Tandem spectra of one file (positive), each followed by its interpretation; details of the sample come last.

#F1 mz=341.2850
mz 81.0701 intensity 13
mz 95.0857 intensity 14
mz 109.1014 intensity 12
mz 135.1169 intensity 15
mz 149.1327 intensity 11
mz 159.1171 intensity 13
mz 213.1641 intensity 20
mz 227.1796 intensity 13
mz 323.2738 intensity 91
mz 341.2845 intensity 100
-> Ion formula probably C24H37O+. Another ion of the same compound would help confirm this. Retention time: 349 s.
Fragment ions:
341.2845 = C24H37O+ precursor
323.2738 = C24H35+
227.1796 = C17H23+
213.1641 = C16H21+
159.1171 = C12H15+
149.1327 = C11H17+
109.1014 = C8H13+
95.0857 = C7H11+
81.0701 = C6H9+

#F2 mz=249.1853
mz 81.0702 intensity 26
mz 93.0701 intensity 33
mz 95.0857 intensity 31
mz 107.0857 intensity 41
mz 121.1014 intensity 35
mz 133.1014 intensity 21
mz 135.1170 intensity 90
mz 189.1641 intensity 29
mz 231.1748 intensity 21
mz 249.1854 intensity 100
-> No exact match. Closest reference: FA 18:3;O ([M+H-H2O]+ 277.2162), shifted by -28.0313 (-C2H4). 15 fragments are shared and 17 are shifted. Ion formula C16H25O2+. Treat the relationship as a lead only. Retention time: 349 s.
Fragment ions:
249.1854 = C16H25O2+ precursor
231.1748 = C16H23O+
189.1641 = C14H21+
133.1014 = C10H13+
107.0857 = C8H11+
95.0857 = C7H11+
93.0701 = C7H9+
81.0702 = C6H9+

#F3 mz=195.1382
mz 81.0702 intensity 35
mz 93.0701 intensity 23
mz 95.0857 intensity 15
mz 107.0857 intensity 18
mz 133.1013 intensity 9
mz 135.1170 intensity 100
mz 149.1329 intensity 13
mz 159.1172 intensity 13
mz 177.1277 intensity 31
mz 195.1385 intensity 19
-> Ion formula C12H19O2+; adduct and structure open. Likely class: Lactones. Retention time: 349 s.
Fragment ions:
195.1385 = C12H19O2+ precursor
177.1277 = C12H17O+
159.1172 = C12H15+
149.1329 = C11H17+
133.1013 = C10H13+
107.0857 = C8H11+
95.0857 = C7H11+
93.0701 = C7H9+
81.0702 = C6H9+

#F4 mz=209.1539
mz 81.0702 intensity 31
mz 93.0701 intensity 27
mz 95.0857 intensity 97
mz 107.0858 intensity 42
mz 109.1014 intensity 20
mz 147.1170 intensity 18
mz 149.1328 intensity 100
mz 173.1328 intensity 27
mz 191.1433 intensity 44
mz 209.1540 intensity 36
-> Ion formula C13H21O2+; adduct and structure open. Retention time: 350 s.
Fragment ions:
209.1540 = C13H21O2+ precursor
191.1433 = C13H19O+
173.1328 = C13H17+
149.1328 = C11H17+
109.1014 = C8H13+
107.0858 = C8H11+
95.0857 = C7H11+
93.0701 = C7H9+
81.0702 = C6H9+

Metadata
Acquired on: Q Exactive
Study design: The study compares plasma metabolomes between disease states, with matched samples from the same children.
This injection: material: standard mix of compounds; run type: standard; extract: methanol-water 1:1; method: C18 reverse phase, positive mode, Q Exactive
Data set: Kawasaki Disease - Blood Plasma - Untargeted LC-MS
